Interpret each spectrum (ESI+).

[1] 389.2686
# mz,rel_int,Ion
147.117,6,C11H15+
157.101,7,C12H13+
159.119,7,
335.235,13,
343.262,9,C23H35O2+
353.247,34,C24H33O2+
354.253,6,
371.258,31,C24H35O3+
372.256,9,
389.268,100,C24H37O4+ (precursor)
Annotation: Composition C24H37O4+; not identified further. Retention time: 5.5 min.

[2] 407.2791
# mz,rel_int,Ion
197.132,17,C15H17+
213.165,14,
307.243,19,
335.236,14,C24H31O+
353.247,77,C24H33O2+
371.258,77,C24H35O3+
372.260,19,
389.268,99,C24H37O4+
390.267,17,
407.279,100,C24H39O5+ (precursor)
Annotation: Composition C24H39O5+; not identified further. Class: Steroids and steroid derivatives. May be an in-source fragment. Retention time: 5.2 min.

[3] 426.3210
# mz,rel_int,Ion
145.101,5,C11H13+
147.118,5,
159.116,4,C12H15+
245.156,5,
355.263,100,C24H35O2+
356.266,23,
373.275,57,
374.279,13,
391.288,6,
426.321,23,C24H44NO5+ (precursor)
Annotation: C24H40O5, seen as [M+NH4]+. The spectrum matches cholic acid, CC(CCC(=O)O)C1CCC2C3C(O)CC4CC(O)CCC4(C)C3CC(O)C12C (MSI level 2). Stereochemistry is not determined. Retention time: 5.6 min.

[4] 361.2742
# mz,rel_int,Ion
133.101,17,C10H13+
135.119,12,
145.101,10,C11H13+
175.148,10,C13H19+
283.238,16,
325.253,15,
341.246,11,
343.264,100,C23H35O2+
344.266,19,
361.272,10,C23H37O3+ (precursor)
Annotation: Composition C23H37O3+; not identified further. Retention time: 6.2 min.

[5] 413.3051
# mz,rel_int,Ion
95.087,16,
135.117,13,C10H15+
141.091,35,C8H13O2+
173.133,12,C13H17+
185.137,13,
253.195,12,C19H25+
255.208,18,
395.293,100,C27H39O2+
396.300,22,
413.303,82,C27H41O3+ (precursor)
Annotation: Composition C27H41O3+; not identified further. Class: Steroids and steroid derivatives. Retention time: 4.5 min.
Ranked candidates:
  0.13 Calcipotriol, C=C1C(=CC=C2CCCC3(C)C2CCC3C(C)C=CC(O)C2CC2)CC(O)CC1O as [M+H]+
  0.05 C=C1C(=CC=C2CCCC3(C)C2CCC3C(C)CCC(=O)C2CC2)CC(O)CC1O as [M+H]+
  0.03 23S,25-dihydroxy-24-oxocholecalciferol, C=C1CCC(O)CC1=CC=C1CCCC2(C)C1CCC2C(C)CC(O)C(=O)C(C)(C)O as [M+H-H2O]+
  0.79 something else

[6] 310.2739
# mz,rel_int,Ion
81.070,30,C6H9+
95.086,31,C7H11+
105.070,19,C8H9+
110.059,12,
121.102,12,
122.104,12,
173.124,13,
292.263,100,C19H34NO+
293.266,27,
310.269,27,
Annotation: Composition C19H36NO2+; not identified further. Retention time: 6.5 min.

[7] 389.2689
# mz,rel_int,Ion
147.116,4,C11H15+
185.131,5,
213.164,8,C16H21+
239.178,7,C18H23+
261.148,5,C16H21O3+
263.166,4,
353.247,7,C24H33O2+
371.258,100,C24H35O3+
372.260,21,
389.268,44,C24H37O4+ (precursor)
Annotation: C24H37O4+; most likely C24H36O4 as [M+H]+. No structure assigned. Class: Steroids and steroid derivatives. Retention time: 4.6 min.
Ranked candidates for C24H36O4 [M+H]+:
  0.25 3,12-Diketocholanic acid, CC(CCC(=O)O)C1CCC2C3CCC4CC(=O)CCC4(C)C3CC(=O)C12C
  0.04 7,12-Dioxo-5beta-cholan-24-oic acid, CC(CCC(=O)O)C1CCC2C3C(=O)CC4CCCCC4(C)C3CC(=O)C12C
  0.71 something else

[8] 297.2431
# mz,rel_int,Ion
81.070,26,C6H9+
95.086,13,
97.103,14,
107.087,13,
123.117,32,C9H15+
135.118,22,
137.138,12,
261.220,25,
279.232,100,C18H31O2+
297.242,66,C18H33O3+ (precursor)
Annotation: Composition C18H33O3+; not identified further. May be an in-source fragment. Retention time: 6.1 min.

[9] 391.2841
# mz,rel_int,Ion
145.101,15,C11H13+
215.178,9,C16H23+
309.257,58,C23H33+
310.260,11,
337.253,18,C24H33O+
355.263,71,C24H35O2+
356.267,15,
373.274,100,C24H37O3+
374.276,23,
391.284,40,C24H39O4+ (precursor)
Annotation: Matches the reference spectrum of 12-Ketolithocholic acid. Formula C24H38O4, ion [M+H]+, structure CC12C(=O)CC3C(CCC4CC(O)CCC43C)C1CCC2C(C)CCC(=O)O. Isomers are not excluded. Compound class: Lipids and lipid-like molecules > Steroids and steroid derivatives. Retention time: 6.2 min.

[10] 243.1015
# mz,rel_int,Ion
79.053,5,
105.069,9,
107.049,65,C7H7O+ hydroxybenzyl
108.046,5,
123.044,94,C7H7O2+
133.065,94,C9H9O+
134.067,4,
149.061,4,
190.028,7,
243.103,100,C15H15O3+ (precursor)
Annotation: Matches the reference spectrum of Equol. Formula C15H14O3, ion [M+H]+, structure c1c(O)ccc2c1OCC(c1ccc(O)cc1)C2. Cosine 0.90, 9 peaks. Retention time: 4.3 min.

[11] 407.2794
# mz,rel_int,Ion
171.117,6,C13H15+
199.148,6,C15H19+
213.166,8,
239.181,10,
254.202,6,
261.146,9,
371.258,100,C24H35O3+
372.262,26,
389.267,31,
390.269,8,
Annotation: Composition C24H39O5+; not identified further. Retention time: 4.6 min.

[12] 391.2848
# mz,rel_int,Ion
161.132,15,C12H17+
207.137,11,C13H19O2+
213.165,10,
261.188,10,
337.253,14,C24H33O+
355.263,90,C24H35O2+
356.268,25,
373.273,100,C24H37O3+
374.276,19,
391.284,27,C24H39O4+ (precursor)
Annotation: Composition C24H39O4+; not identified further. Class: Steroids and steroid derivatives. Retention time: 4.8 min.

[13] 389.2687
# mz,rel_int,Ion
159.118,4,
199.149,6,
213.164,6,C16H21+
239.180,5,
261.151,6,
353.248,5,C24H33O2+
355.264,4,
371.258,100,C24H35O3+
372.263,23,
389.268,37,C24H37O4+ (precursor)
Annotation: Composition C24H37O4+; not identified further. Class: Steroids and steroid derivatives. May be an in-source fragment. Retention time: 4.6 min.

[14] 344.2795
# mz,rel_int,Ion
82.066,6,C5H8N+
241.096,6,
255.112,10,
278.245,7,
290.245,7,
301.116,14,
308.258,100,C19H34NO2+
309.263,21,
326.269,79,C19H36NO3+
327.271,11,
Annotation: Composition C19H38NO4+; not identified further. Retention time: 4.1 min.

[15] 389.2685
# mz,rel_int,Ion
159.117,4,
171.116,4,
199.150,5,
213.164,5,C16H21+
239.179,5,C18H23+
254.204,5,
261.148,7,C16H21O3+
371.258,100,C24H35O3+
372.262,22,
389.269,35,C24H37O4+ (precursor)
Annotation: Composition C24H37O4+; not identified further. Class: Steroids and steroid derivatives. May be an in-source fragment. Co-elutes with scan 11, which gives this ion as a fragment: possibly formed in the source. Retention time: 4.6 min.

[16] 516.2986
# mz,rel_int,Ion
126.022,49,C2H8NO3S+
319.239,8,
337.252,24,C24H33O+
355.262,16,C24H35O2+
462.268,25,C26H40NO4S+
463.267,12,
480.277,100,C26H42NO5S+
481.278,26,
482.278,12,
498.285,17,
Annotation: Composition C26H46NO7S+; not identified further. Class: Steroids and steroid derivatives. Retention time: 4.0 min.

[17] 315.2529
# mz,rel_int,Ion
81.070,16,C6H9+
95.085,26,C7H11+
109.101,17,C8H13+
121.101,12,C9H13+
123.117,23,C9H15+
173.118,18,C9H17O3+
261.221,22,C18H29O+
279.231,100,C18H31O2+
280.235,22,
297.242,40,C18H33O3+
Annotation: Composition C18H35O4+; not identified further. Retention time: 6.1 min.

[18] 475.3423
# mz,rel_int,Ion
149.134,7,
173.133,19,C13H17+
175.147,10,
177.164,100,C13H21+
189.163,17,C14H21+
393.315,9,C28H41O+
439.319,19,
457.333,53,
458.336,8,
475.337,11,C29H47O5+ (precursor)
Annotation: C29H47O5+; most likely C29H46O5 as [M+H]+. No structure assigned. Retention time: 5.1 min.

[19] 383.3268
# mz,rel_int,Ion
119.085,4,
231.214,3,
330.279,4,C22H36NO+
348.288,63,C22H38NO2+
349.294,12,
365.317,100,C22H41N2O2+
366.319,28,
367.324,5,
381.305,4,
383.328,31,C22H43N2O3+ (precursor)
Annotation: C22H43N2O3+; most likely C22H42N2O3 as [M+H]+. No structure assigned. Retention time: 5.1 min.

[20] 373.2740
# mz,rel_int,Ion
147.119,10,
159.116,14,C12H15+
161.130,8,
199.148,11,C15H19+
213.164,14,C16H21+
231.177,17,
273.181,10,
355.263,100,C24H35O2+
356.269,21,
373.273,56,C24H37O3+ (precursor)
Annotation: Composition C24H37O3+; not identified further. Retention time: 4.4 min.

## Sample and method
Source: Mus musculus
Acquired on: maXis
Dataset: CalTech murine model autism study
Tags: mouse, autism, fecal, brain, placenta, intestine
